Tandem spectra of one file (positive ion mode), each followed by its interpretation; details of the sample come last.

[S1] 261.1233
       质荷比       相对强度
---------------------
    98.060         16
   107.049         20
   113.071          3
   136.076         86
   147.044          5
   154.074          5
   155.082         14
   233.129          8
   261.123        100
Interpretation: Level 2: cyclo(tyrosyl-prolyl) | C14H16N2O3 | [M+H]+ | c1(CC2N=C(O)C3CCCN3C2=O)ccc(O)cc1. Compound class: Organic acids and derivatives > Carboxylic acids and derivatives. Elutes at 1.6 min.
Fragment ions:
98.060: C5H8NO+ (C9H9NO2 lost)
107.049: C7H7O+ hydroxybenzyl
113.071: C5H9N2O+ (C9H8O2 lost)
136.076: C8H10NO+ tyrosine immonium
147.044: C9H7O2+ (C5H10N2O lost)
155.082: C7H11N2O2+ (*C1N=C(O)C2CCCN2C1=O)
233.129: C13H17N2O2+ (CO lost)
261.123: precursor

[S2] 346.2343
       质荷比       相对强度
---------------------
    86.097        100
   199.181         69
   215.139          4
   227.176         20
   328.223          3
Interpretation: C16H32N3O5+; most likely C16H31N3O5 as [M+H]+. No structure assigned. Class: Polypeptides. Confidence 1.00. Elutes at 1.6 min.
Fragment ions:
86.097: C5H12N+
199.181: C11H23N2O+ (C5H9NO4 lost)
227.176: C12H23N2O2+ (C4H9NO3 lost)

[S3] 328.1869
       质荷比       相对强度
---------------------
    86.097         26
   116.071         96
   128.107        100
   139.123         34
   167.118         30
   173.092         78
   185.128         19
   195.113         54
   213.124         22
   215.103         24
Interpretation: C15H26N3O5+; most likely C15H25N3O5 as [M+H]+. No structure assigned. Confidence 0.97. Elutes at 1.6 min.
Fragment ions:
86.097: C5H12N+
116.071: C5H10NO2+
128.107: C7H14NO+
139.123: C8H15N2+ (C7H11NO5 lost)
167.118: C9H15N2O+ (C6H11NO4 lost)
173.092: C7H13N2O3+ (C8H13NO2 lost)
185.128: C9H17N2O2+ (C6H9NO3 lost)
195.113: C10H15N2O2+ (C5H11NO3 lost)
213.124: C10H17N2O3+ (C5H9NO2 lost)
215.103: C9H15N2O4+ (C6H11NO lost)

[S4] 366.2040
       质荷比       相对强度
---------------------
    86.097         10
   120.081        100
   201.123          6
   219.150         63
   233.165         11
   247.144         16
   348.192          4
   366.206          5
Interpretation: C18H28N3O5+; most likely C18H27N3O5 as [M+H]+. No structure assigned. Confidence 1.00. Elutes at 1.6 min.
Fragment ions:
86.097: C5H12N+
120.081: C8H10N+
201.123: C9H17N2O3+ (C9H11NO2 lost)
219.150: C13H19N2O+ (C5H9NO4 lost)
233.165: C14H21N2O+ (C4H7NO4 lost)
247.144: C14H19N2O2+ (C4H9NO3 lost)
348.192: C18H26N3O4+ (H2O lost)
366.206: precursor

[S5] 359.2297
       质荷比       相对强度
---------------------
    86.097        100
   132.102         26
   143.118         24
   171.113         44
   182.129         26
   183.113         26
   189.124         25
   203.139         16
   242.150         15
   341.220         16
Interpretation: C16H31N4O5+; most likely C16H30N4O5 as [M+H]+. No structure assigned. Confidence 0.95. Elutes at 1.7 min.
Fragment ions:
86.097: C5H12N+
132.102: C6H14NO2+
143.118: C7H15N2O+
171.113: C8H15N2O2+ (C8H16N2O3 lost)
182.129: C9H16N3O+ (C7H15NO4 lost)
183.113: C9H15N2O2+ (C7H16N2O3 lost)
189.124: C8H17N2O3+ (C8H14N2O2 lost)
203.139: C9H19N2O3+ (C7H12N2O2 lost)
242.150: C11H20N3O3+ (C5H11NO2 lost)
341.220: C16H29N4O4+ (H2O lost)

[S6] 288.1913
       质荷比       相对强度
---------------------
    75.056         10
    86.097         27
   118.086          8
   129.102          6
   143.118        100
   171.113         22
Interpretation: C13H26N3O4+; most likely C13H25N3O4 as [M+H]+. No structure assigned. Confidence 0.99. Elutes at 1.7 min.
Ranked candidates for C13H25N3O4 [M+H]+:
Gly-Ile-Val, CCC(C)C(NC(=O)CN)C(=O)NC(C(=O)O)C(C)C, p=23%
Gly-Leu-Val, CC(C)CC(NC(=O)CN)C(=O)NC(C(=O)O)C(C)C, p=7%
none of these, p=70%
Fragment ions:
75.056: C2H7N2O+
86.097: C5H12N+
118.086: C5H12NO2+ (C8H14N2O2 lost)
129.102: C6H13N2O+ (C7H13NO3 lost)
143.118: C7H15N2O+ (C6H11NO3 lost)
171.113: C8H15N2O2+ (C5H11NO2 lost)

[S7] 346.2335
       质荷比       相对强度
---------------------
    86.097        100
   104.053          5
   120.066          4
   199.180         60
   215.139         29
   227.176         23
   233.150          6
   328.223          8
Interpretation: C16H32N3O5+; most likely C16H31N3O5 as [M+H]+. No structure assigned. Class: Polypeptides. Confidence 1.00. Elutes at 1.7 min.
Fragment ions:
86.097: C5H12N+
199.180: C11H23N2O+ (C5H9NO4 lost)
215.139: C10H19N2O3+ (C6H13NO2 lost)
227.176: C12H23N2O2+ (C4H9NO3 lost)
233.150: C10H21N2O4+ (C6H11NO lost)
328.223: C16H30N3O4+ (H2O lost)

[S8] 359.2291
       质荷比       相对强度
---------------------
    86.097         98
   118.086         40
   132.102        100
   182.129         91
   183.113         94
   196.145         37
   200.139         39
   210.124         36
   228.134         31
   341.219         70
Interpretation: C16H31N4O5+; most likely C16H30N4O5 as [M+H]+. No structure assigned. Confidence 0.97. Elutes at 1.8 min.
Fragment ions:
86.097: C5H12N+
118.086: C5H12NO2+
132.102: C6H14NO2+
182.129: C9H16N3O+ (C7H15NO4 lost)
183.113: C9H15N2O2+ (C7H16N2O3 lost)
196.145: C10H18N3O+ (C6H13NO4 lost)
200.139: C9H18N3O2+ (C7H13NO3 lost)
210.124: C10H16N3O2+ (C6H15NO3 lost)
228.134: C10H18N3O3+ (C6H13NO2 lost)
341.219: C16H29N4O4+ (H2O lost)

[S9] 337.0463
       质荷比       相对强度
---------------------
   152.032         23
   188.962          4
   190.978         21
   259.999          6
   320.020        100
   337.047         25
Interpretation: C12H14N2NaO6S+; most likely C12H14N2O6S as [M+Na]+. No structure assigned. Class: Carboxylic acids and derivatives. This ion alone may not settle the call. Confidence 0.92. Elutes at 1.8 min.
Fragment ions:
152.032: C5H7NNaO3+ (C7H7NO3S lost)
190.978: C7H4NaO3S+ (C5H10N2O3 lost)
259.999: C10H7NNaO4S+ (C2H7NO2 lost)
320.020: C12H11NNaO6S+ (NH3 lost)
337.047: precursor

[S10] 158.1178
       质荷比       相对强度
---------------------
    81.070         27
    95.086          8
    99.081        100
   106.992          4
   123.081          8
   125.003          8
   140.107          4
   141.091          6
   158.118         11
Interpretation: Composition C8H16NO2+; not identified further. Confidence 0.98. Elutes at 1.9 min.
Fragment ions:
81.070: C6H9+ (C2H7NO2 lost)
95.086: C7H11+ (CH5NO2 lost)
99.081: C6H11O+ (C2H5NO lost)
123.081: C8H11O+ (H2O + NH3 lost)
141.091: C8H13O2+ (NH3 lost)
158.118: precursor

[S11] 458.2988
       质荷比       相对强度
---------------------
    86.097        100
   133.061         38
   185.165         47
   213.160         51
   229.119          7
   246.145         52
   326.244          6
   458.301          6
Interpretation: C21H40N5O6+; most likely C21H39N5O6 as [M+H]+. No structure assigned. Confidence 0.99. Elutes at 1.9 min.
Fragment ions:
86.097: C5H12N+
133.061: C4H9N2O3+
185.165: C10H21N2O+
213.160: C11H21N2O2+
229.119: C10H17N2O4+
246.145: C10H20N3O4+
326.244: C17H32N3O3+ (C4H8N2O3 lost)
458.301: precursor

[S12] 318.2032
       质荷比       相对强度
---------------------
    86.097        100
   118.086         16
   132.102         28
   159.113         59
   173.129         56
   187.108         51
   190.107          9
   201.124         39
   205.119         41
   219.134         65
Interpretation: C14H28N3O5+; most likely C14H27N3O5 as [M+H]+. No structure assigned. Class: Polypeptides. Confidence 0.97. Elutes at 1.9 min.
Fragment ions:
86.097: C5H12N+
118.086: C5H12NO2+
132.102: C6H14NO2+ (C8H14N2O3 lost)
159.113: C7H15N2O2+ (C7H13NO3 lost)
173.129: C8H17N2O2+ (C6H11NO3 lost)
187.108: C8H15N2O3+ (C6H13NO2 lost)
190.107: C8H16NO4+ (C6H12N2O lost)
201.124: C9H17N2O3+ (C5H11NO2 lost)
205.119: C8H17N2O4+ (C6H11NO lost)
219.134: C9H19N2O4+ (C5H9NO lost)

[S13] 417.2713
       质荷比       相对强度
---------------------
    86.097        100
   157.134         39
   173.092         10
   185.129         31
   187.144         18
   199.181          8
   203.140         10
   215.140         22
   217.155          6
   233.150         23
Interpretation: C19H37N4O6+; most likely C19H36N4O6 as [M+H]+. No structure assigned. Class: Polypeptides. Confidence 0.94. Elutes at 1.9 min.
Fragment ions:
86.097: C5H12N+
157.134: C8H17N2O+
173.092: C7H13N2O3+
185.129: C9H17N2O2+
187.144: C9H19N2O2+
199.181: C11H23N2O+
203.140: C9H19N2O3+
215.140: C10H19N2O3+
217.155: C10H21N2O3+
233.150: C10H21N2O4+ (C9H16N2O2 lost)

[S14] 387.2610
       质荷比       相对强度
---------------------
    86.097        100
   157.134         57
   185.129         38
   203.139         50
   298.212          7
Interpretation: C18H35N4O5+; most likely C18H34N4O5 as [M+H]+. No structure assigned. Class: Polypeptides. Confidence 0.94. Elutes at 2.0 min.
Ranked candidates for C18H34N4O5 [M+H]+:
CCC(C)C(N)C(=O)NC(C)C(=O)NC(C)C(=O)NC(C(=O)O)C(C)CC, p=5%
CC(C)CC(N)C(=O)NC(C)C(=O)NC(C)C(=O)NC(CC(C)C)C(=O)O (in silico), p=4%
CC(C)CC(NC(=O)C(C)NC(=O)C(CC(C)C)NC(=O)C(C)N)C(=O)O, p=4%
none of these, p=87%
Fragment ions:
86.097: C5H12N+
157.134: C8H17N2O+
185.129: C9H17N2O2+
203.139: C9H19N2O3+ (C9H16N2O2 lost)
298.212: C15H28N3O3+ (C3H7NO2 lost)

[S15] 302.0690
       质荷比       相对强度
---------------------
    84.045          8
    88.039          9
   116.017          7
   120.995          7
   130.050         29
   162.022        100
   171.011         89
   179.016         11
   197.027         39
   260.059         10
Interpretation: C12H16NO6S+; most likely C12H15NO6S as [M+H]+. No structure assigned. Class: Carboxylic acids and derivatives. Confidence 1.00. Elutes at 2.1 min.
Fragment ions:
84.045: C4H6NO+
88.039: C3H6NO2+
116.017: C4H6NOS+ (C8H10O5 lost)
120.995: C3H5O3S+ (C9H11NO3 lost)
130.050: C5H8NO3+ (C7H8O3S lost)
162.022: C5H8NO3S+ (C7H8O3 lost)
171.011: C7H7O3S+ (C5H9NO3 lost)
179.016: C9H7O2S+ (C3H9NO4 lost)
197.027: C9H9O3S+ (C3H7NO3 lost)
260.059: C10H14NO5S+ (C2H2O lost)

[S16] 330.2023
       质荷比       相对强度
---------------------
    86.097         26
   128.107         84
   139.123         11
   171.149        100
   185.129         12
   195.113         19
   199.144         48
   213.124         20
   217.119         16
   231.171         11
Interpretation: C15H28N3O5+; most likely C15H27N3O5 as [M+H]+. No structure assigned. Confidence 0.98. Elutes at 2.1 min.
Fragment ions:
86.097: C5H12N+
128.107: C7H14NO+
139.123: C8H15N2+ (C7H13NO5 lost)
171.149: C9H19N2O+ (C6H9NO4 lost)
185.129: C9H17N2O2+ (C6H11NO3 lost)
195.113: C10H15N2O2+ (C5H13NO3 lost)
199.144: C10H19N2O2+ (C5H9NO3 lost)
213.124: C10H17N2O3+ (C5H11NO2 lost)
217.119: C9H17N2O4+ (C6H11NO lost)
231.171: C11H23N2O3+ (C4H5NO2 lost)

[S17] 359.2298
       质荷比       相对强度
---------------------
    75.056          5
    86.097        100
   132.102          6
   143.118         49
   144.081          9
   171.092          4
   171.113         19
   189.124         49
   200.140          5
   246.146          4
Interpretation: C16H31N4O5+; most likely C16H30N4O5 as [M+H]+. No structure assigned. Class: Polypeptides. Confidence 0.96. Elutes at 2.1 min.
Fragment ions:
75.056: C2H7N2O+
86.097: C5H12N+
132.102: C6H14NO2+
143.118: C7H15N2O+
144.081: C10H10N+
171.113: C8H15N2O2+ (C8H16N2O3 lost)
189.124: C8H17N2O3+ (C8H14N2O2 lost)
200.140: C9H18N3O2+ (C7H13NO3 lost)

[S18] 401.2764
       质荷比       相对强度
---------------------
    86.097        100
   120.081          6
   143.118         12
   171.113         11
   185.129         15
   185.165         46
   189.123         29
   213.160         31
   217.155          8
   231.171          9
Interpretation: C19H37N4O5+; most likely C19H36N4O5 as [M+H]+. No structure assigned. Confidence 0.93. Elutes at 2.1 min.
Fragment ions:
86.097: C5H12N+
120.081: C8H10N+
143.118: C7H15N2O+
171.113: C8H15N2O2+
185.129: C9H17N2O2+
185.165: C10H21N2O+
189.123: C8H17N2O3+
213.160: C11H21N2O2+ (C8H16N2O3 lost)
217.155: C10H21N2O3+ (C9H16N2O2 lost)
231.171: C11H23N2O3+ (C8H14N2O2 lost)

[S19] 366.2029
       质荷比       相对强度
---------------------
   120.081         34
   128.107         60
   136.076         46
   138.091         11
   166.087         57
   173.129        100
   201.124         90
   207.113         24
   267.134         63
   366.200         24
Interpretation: C18H28N3O5+; most likely C18H27N3O5 as [M+H]+. No structure assigned. Confidence 1.00. Elutes at 2.1 min.
Ranked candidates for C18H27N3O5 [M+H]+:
Val-Thr-Phe, CC(C)C(N)C(=O)NC(C(=O)NC(Cc1ccccc1)C(=O)O)C(C)O, p=44%
none of these, p=56%
Fragment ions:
120.081: C8H10N+
128.107: C7H14NO+
136.076: C8H10NO+
138.091: C8H12NO+
166.087: C9H12NO2+
173.129: C8H17N2O2+ (C10H11NO3 lost)
201.124: C9H17N2O3+ (C9H11NO2 lost)
207.113: C11H15N2O2+ (C7H13NO3 lost)
267.134: C13H19N2O4+ (C5H9NO lost)
366.200: precursor

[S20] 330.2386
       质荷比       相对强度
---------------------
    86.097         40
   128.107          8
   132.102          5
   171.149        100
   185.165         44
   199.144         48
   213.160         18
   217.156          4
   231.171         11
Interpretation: C16H32N3O4+; most likely C16H31N3O4 as [M+H]+. No structure assigned. Confidence 0.96. Elutes at 2.2 min.
Ranked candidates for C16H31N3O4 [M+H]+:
Leu-Val-Val, CC(C)CC(N)C(=O)NC(C(=O)NC(C(=O)O)C(C)C)C(C)C, p=8%
Ile-Val-Val, CCC(C)C(N)C(=O)NC(C(=O)NC(C(=O)O)C(C)C)C(C)C, p=4%
none of these, p=88%
Fragment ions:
86.097: C5H12N+
128.107: C7H14NO+
132.102: C6H14NO2+ (C10H18N2O2 lost)
171.149: C9H19N2O+ (C7H13NO3 lost)
185.165: C10H21N2O+ (C6H11NO3 lost)
199.144: C10H19N2O2+ (C6H13NO2 lost)
213.160: C11H21N2O2+ (C5H11NO2 lost)
217.156: C10H21N2O3+ (C6H11NO lost)
231.171: C11H23N2O3+ (C5H9NO lost)

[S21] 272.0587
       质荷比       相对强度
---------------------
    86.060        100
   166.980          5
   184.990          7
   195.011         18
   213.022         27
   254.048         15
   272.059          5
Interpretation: Tentative composition C11H14NO5S+. Confidence 0.84. Elutes at 2.2 min.
Fragment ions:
86.060: C4H8NO+ (C7H6O4S lost)
184.990: C7H5O4S+ (C4H9NO lost)
195.011: C9H7O3S+ (C2H7NO2 lost)
213.022: C9H9O4S+ (C2H5NO lost)
254.048: C11H12NO4S+ (H2O lost)
272.059: precursor

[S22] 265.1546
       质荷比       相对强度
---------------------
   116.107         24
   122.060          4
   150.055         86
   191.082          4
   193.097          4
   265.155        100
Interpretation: Composition C14H21N2O3+; not identified further. Confidence 1.00. Elutes at 2.2 min.
Fragment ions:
116.107: C6H14NO+ (C8H7NO2 lost)
122.060: C7H8NO+ (C7H13NO2 lost)
150.055: C8H8NO2+ (C6H13NO lost)
191.082: C10H11N2O2+ (C4H10O lost)
193.097: C10H13N2O2+ (C4H8O lost)
265.155: precursor

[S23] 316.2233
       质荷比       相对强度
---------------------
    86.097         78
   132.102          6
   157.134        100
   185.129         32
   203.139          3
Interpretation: C15H30N3O4+; most likely C15H29N3O4 as [M+H]+. No structure assigned. Confidence 0.99. Elutes at 2.2 min.
Ranked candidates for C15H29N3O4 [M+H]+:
Ala-Ile-Ile, CCC(C)C(NC(=O)C(NC(=O)C(C)N)C(C)CC)C(=O)O, p=8%
Ala-Ile-Leu, CCC(C)C(NC(=O)C(C)N)C(=O)NC(CC(C)C)C(=O)O, p=6%
Ala-Leu-Ile, CCC(C)C(NC(=O)C(CC(C)C)NC(=O)C(C)N)C(=O)O, p=5%
Ala-Leu-Leu, CC(C)CC(NC(=O)C(CC(C)C)NC(=O)C(C)N)C(=O)O, p=3%
none of these, p=78%
Fragment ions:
86.097: C5H12N+
132.102: C6H14NO2+ (C9H16N2O2 lost)
157.134: C8H17N2O+ (C7H13NO3 lost)
185.129: C9H17N2O2+ (C6H13NO2 lost)

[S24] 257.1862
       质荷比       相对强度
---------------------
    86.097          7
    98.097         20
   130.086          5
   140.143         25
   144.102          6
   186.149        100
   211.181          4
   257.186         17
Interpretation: C13H25N2O3+; most likely C13H24N2O3 as [M+H]+. No structure assigned. Class: Carboxylic acids and derivatives. Confidence 0.88. Elutes at 2.2 min.
Fragment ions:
86.097: C5H12N+ (C8H13NO3 lost)
98.097: C6H12N+ (C7H13NO3 lost)
130.086: C6H12NO2+ (C7H13NO lost)
140.143: C9H18N+ (C4H7NO3 lost)
144.102: C7H14NO2+ (C6H11NO lost)
186.149: C10H20NO2+ (C3H5NO lost)
211.181: C12H23N2O+ (CH2O2 lost)
257.186: precursor

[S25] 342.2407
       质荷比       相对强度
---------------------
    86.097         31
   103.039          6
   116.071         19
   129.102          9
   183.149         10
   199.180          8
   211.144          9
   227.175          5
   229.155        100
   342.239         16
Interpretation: [M+H]+ of C17H31N3O4: diprotin A, CCC(C)C(N)C(=O)N1CCCC1C(=O)NC(C(=O)O)C(C)CC, or an isomer much like it. Class: Carboxylic acids and derivatives. Confidence 0.93. Elutes at 2.2 min.
Ranked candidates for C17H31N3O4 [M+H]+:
diprotin A, CCC(C)C(N)C(=O)N1CCCC1C(=O)NC(C(=O)O)C(C)CC, p=32%
Leu-Pro-Ile, CCC(C)C(NC(=O)C1CCCN1C(=O)C(N)CC(C)C)C(=O)O, p=6%
Ile-Pro-Leu, CCC(C)C(N)C(=O)N1CCCC1C(=O)NC(CC(C)C)C(=O)O, p=4%
Leu-Pro-Leu, CC(C)CC(N)C(=O)N1CCCC1C(=O)NC(CC(C)C)C(=O)O, p=3%
none of these, p=55%
Fragment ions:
86.097: C5H12N+
103.039: C4H7O3+
116.071: C5H10NO2+
129.102: C6H13N2O+
183.149: C10H19N2O+ (C7H13NO3 lost)
199.180: C11H23N2O+ (C6H9NO3 lost)
211.144: C11H19N2O2+ (C6H13NO2 lost)
227.175: C12H23N2O2+ (C5H9NO2 lost)
229.155: C11H21N2O3+ (C6H11NO lost)
342.239: precursor

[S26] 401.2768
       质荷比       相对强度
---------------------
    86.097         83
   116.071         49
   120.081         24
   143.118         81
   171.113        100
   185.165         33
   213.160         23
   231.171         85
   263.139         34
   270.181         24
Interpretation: C19H37N4O5+; most likely C19H36N4O5 as [M+H]+. No structure assigned. Confidence 0.92. Elutes at 2.3 min.
Fragment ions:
86.097: C5H12N+
116.071: C5H10NO2+
120.081: C8H10N+
143.118: C7H15N2O+
171.113: C8H15N2O2+
185.165: C10H21N2O+
213.160: C11H21N2O2+ (C8H16N2O3 lost)
231.171: C11H23N2O3+ (C8H14N2O2 lost)
270.181: C13H24N3O3+ (C6H13NO2 lost)

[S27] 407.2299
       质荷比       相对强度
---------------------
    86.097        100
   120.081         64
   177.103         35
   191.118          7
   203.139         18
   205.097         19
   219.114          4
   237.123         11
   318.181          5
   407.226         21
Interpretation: C20H31N4O5+; most likely C20H30N4O5 as [M+H]+. No structure assigned. Confidence 0.99. Elutes at 2.3 min.
Fragment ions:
86.097: C5H12N+
120.081: C8H10N+
177.103: C10H13N2O+
191.118: C11H15N2O+
203.139: C9H19N2O3+
205.097: C11H13N2O2+
219.114: C12H15N2O2+ (C8H16N2O3 lost)
237.123: C12H17N2O3+ (C8H14N2O2 lost)
318.181: C17H24N3O3+ (C3H7NO2 lost)
407.226: precursor

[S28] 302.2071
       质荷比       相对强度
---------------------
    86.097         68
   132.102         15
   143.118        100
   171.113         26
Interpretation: C14H28N3O4+; most likely C14H27N3O4 as [M+H]+. No structure assigned. Confidence 0.99. Elutes at 2.3 min.
Ranked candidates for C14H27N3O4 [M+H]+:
Gly-Ile-Ile, CCC(C)C(NC(=O)C(NC(=O)CN)C(C)CC)C(=O)O, p=17%
Gly-Leu-Ile, CCC(C)C(NC(=O)C(CC(C)C)NC(=O)CN)C(=O)O, p=5%
Gly-Ile-Leu, CCC(C)C(NC(=O)CN)C(=O)NC(CC(C)C)C(=O)O, p=4%
none of these, p=74%
Fragment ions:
86.097: C5H12N+
132.102: C6H14NO2+ (C8H14N2O2 lost)
143.118: C7H15N2O+ (C7H13NO3 lost)
171.113: C8H15N2O2+ (C6H13NO2 lost)

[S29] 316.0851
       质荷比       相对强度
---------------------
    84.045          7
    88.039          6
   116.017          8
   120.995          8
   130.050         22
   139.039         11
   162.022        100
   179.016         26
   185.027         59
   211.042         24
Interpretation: C13H18NO6S+; most likely C13H17NO6S as [M+H]+. No structure assigned. Class: Carboxylic acids and derivatives. Confidence 0.99. Elutes at 2.4 min.
Fragment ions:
84.045: C4H6NO+
88.039: C3H6NO2+
116.017: C4H6NOS+
120.995: C3H5O3S+ (C10H13NO3 lost)
130.050: C5H8NO3+ (C8H10O3S lost)
139.039: C7H7O3+ (C6H11NO3S lost)
162.022: C5H8NO3S+ (C8H10O3 lost)
179.016: C9H7O2S+ (C4H11NO4 lost)
185.027: C8H9O3S+ (C5H9NO3 lost)
211.042: C10H11O3S+ (C3H7NO3 lost)

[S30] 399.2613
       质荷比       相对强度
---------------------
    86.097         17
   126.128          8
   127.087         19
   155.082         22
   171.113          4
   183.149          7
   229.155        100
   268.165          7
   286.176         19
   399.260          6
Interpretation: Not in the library, but it fragments like diprotin A (CCC(C)C(N)C(=O)N1CCCC1C(=O)NC(C(=O)O)C(C)CC) offset by +57.0215 = +C2H3NO. Ion C19H35N4O5+, neutral C19H34N4O5. The link is tentative. Elutes at 2.4 min.
Fragment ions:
86.097: C5H12N+
127.087: C6H11N2O+
155.082: C7H11N2O2+
183.149: C10H19N2O+
229.155: C11H21N2O3+ (C8H14N2O2 lost)
268.165: C13H22N3O3+ (C6H13NO2 lost)
286.176: C13H24N3O4+ (C6H11NO lost)
399.260: precursor

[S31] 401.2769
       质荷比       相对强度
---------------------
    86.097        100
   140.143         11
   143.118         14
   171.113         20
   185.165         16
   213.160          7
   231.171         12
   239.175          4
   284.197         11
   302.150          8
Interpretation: C19H37N4O5+; most likely C19H36N4O5 as [M+H]+. No structure assigned. Class: Polypeptides. Confidence 0.95. Elutes at 2.5 min.
Fragment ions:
86.097: C5H12N+
140.143: C9H18N+
143.118: C7H15N2O+
171.113: C8H15N2O2+
185.165: C10H21N2O+
213.160: C11H21N2O2+ (C8H16N2O3 lost)
231.171: C11H23N2O3+ (C8H14N2O2 lost)
284.197: C14H26N3O3+ (C5H11NO2 lost)

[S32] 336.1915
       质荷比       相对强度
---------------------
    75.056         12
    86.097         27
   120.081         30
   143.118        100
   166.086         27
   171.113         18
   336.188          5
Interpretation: C17H26N3O4+; most likely C17H25N3O4 as [M+H]+. No structure assigned. Confidence 1.00. Elutes at 2.5 min.
Ranked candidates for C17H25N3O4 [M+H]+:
Gly-Leu-Phe, CC(C)CC(NC(=O)CN)C(=O)NC(Cc1ccccc1)C(=O)O, p=20%
Leu-Gly-Phe, CC(C)CC(N)C(=O)NCC(=O)NC(Cc1ccccc1)C(=O)O, p=5%
Val-Ala-Phe, CC(NC(=O)C(N)C(C)C)C(=O)NC(Cc1ccccc1)C(=O)O, p=4%
none of these, p=71%
Fragment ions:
75.056: C2H7N2O+
86.097: C5H12N+
120.081: C8H10N+
143.118: C7H15N2O+ (C10H11NO3 lost)
166.086: C9H12NO2+ (C8H14N2O2 lost)
171.113: C8H15N2O2+ (C9H11NO2 lost)

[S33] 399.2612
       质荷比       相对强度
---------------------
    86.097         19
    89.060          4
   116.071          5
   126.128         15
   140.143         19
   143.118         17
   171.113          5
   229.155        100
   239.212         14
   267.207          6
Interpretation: C19H35N4O5+; most likely C19H34N4O5 as [M+H]+. No structure assigned. Class: Polypeptides. Confidence 0.94. Elutes at 2.5 min.
Fragment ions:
86.097: C5H12N+
116.071: C5H10NO2+
126.128: C8H16N+
140.143: C9H18N+
143.118: C7H15N2O+
171.113: C8H15N2O2+
229.155: C11H21N2O3+ (C8H14N2O2 lost)
239.212: C14H27N2O+ (C5H8N2O4 lost)
267.207: C15H27N2O2+ (C4H8N2O3 lost)

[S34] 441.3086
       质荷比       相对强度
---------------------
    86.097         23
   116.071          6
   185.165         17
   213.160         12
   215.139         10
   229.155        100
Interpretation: C22H41N4O5+; most likely C22H40N4O5 as [M+H]+. No structure assigned. Confidence 0.95. Elutes at 2.5 min.
Fragment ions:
86.097: C5H12N+
116.071: C5H10NO2+
185.165: C10H21N2O+
213.160: C11H21N2O2+
215.139: C10H19N2O3+
229.155: C11H21N2O3+

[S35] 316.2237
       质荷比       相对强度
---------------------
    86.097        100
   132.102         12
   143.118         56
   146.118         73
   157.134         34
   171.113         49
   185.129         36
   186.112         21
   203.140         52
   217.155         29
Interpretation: C15H30N3O4+; most likely C15H29N3O4 as [M+H]+. No structure assigned. Confidence 0.92. Elutes at 2.6 min.
Fragment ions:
86.097: C5H12N+
132.102: C6H14NO2+ (C9H16N2O2 lost)
143.118: C7H15N2O+ (C8H15NO3 lost)
146.118: C7H16NO2+ (C8H14N2O2 lost)
157.134: C8H17N2O+ (C7H13NO3 lost)
171.113: C8H15N2O2+ (C7H15NO2 lost)
185.129: C9H17N2O2+ (C6H13NO2 lost)
186.112: C9H16NO3+ (C6H14N2O lost)
203.140: C9H19N2O3+ (C6H11NO lost)
217.155: C10H21N2O3+ (C5H9NO lost)

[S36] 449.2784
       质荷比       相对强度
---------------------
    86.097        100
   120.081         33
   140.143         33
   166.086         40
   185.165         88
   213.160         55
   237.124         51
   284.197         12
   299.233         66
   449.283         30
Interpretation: C23H37N4O5+; most likely C23H36N4O5 as [M+H]+. No structure assigned. Class: Polypeptides. Confidence 0.96. Elutes at 2.6 min.
Fragment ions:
86.097: C5H12N+
120.081: C8H10N+
140.143: C9H18N+
166.086: C9H12NO2+
185.165: C10H21N2O+
213.160: C11H21N2O2+
237.124: C12H17N2O3+
284.197: C14H26N3O3+ (C9H11NO2 lost)
299.233: C16H31N2O3+ (C7H6N2O2 lost)

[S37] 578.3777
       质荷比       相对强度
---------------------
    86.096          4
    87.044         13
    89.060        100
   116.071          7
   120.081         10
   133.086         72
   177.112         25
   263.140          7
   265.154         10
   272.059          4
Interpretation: C25H56NO13+; most likely C25H52O13 as [M+NH4]+. No structure assigned. Class: Organooxygen compounds. Confidence 0.97. Elutes at 2.6 min.
Ranked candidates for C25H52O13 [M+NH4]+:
COCCOCCOCCOCCOCCOCCOCCOCCOCCOCCOCCOCCO, p=30%
CC(O)COCCOCCOCCOCCOCCOCCOCCOCCOCCOCCOCCO, p=13%
OCCCOCCOCCOCCOCCOCCOCCOCCOCCOCCOCCOCCO (in silico), p=4%
none of these, p=53%
Fragment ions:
87.044: C4H7O2+
89.060: C4H9O2+
133.086: C6H13O3+
177.112: C8H17O4+

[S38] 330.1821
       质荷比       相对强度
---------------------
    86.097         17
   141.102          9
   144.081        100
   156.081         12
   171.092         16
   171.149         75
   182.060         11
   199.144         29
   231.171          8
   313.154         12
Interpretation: C18H24N3O3+; most likely C18H23N3O3 as [M+H]+. No structure assigned. Class: Carboxylic acids and derivatives. Confidence 0.93. Elutes at 2.7 min.
Ranked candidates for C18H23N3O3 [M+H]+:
CC(C)CC(NC(=O)C1Cc2c([nH]c3ccccc23)CN1)C(=O)O (in silico), p=10%
CCC(C)C(NC(=O)C1Cc2c([nH]c3ccccc23)CN1)C(=O)O (in silico), p=3%
none of these, p=87%
Fragment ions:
86.097: C5H12N+
141.102: C7H13N2O+ (C11H11NO2 lost)
144.081: C10H10N+ (C8H14N2O3 lost)
156.081: C11H10N+ (C7H14N2O3 lost)
171.092: C11H11N2+ (C7H13NO3 lost)
171.149: C9H19N2O+ (C9H5NO2 lost)
182.060: C12H8NO+ (C6H16N2O2 lost)
199.144: C10H19N2O2+ (C8H5NO lost)
313.154: C18H21N2O3+ (NH3 lost)

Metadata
Sample origin: Amycolatopsis
Instrument: Q-Exactive
Preparation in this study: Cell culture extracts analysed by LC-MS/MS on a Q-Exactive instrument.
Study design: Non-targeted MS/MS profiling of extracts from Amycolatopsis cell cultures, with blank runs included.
Material: cell culture extract
Method: Q-Exactive LC-MS/MS
Data set: Amycolatopsis Extracts
Tags: Amycolatopsis, LC-MS/MS, extracts
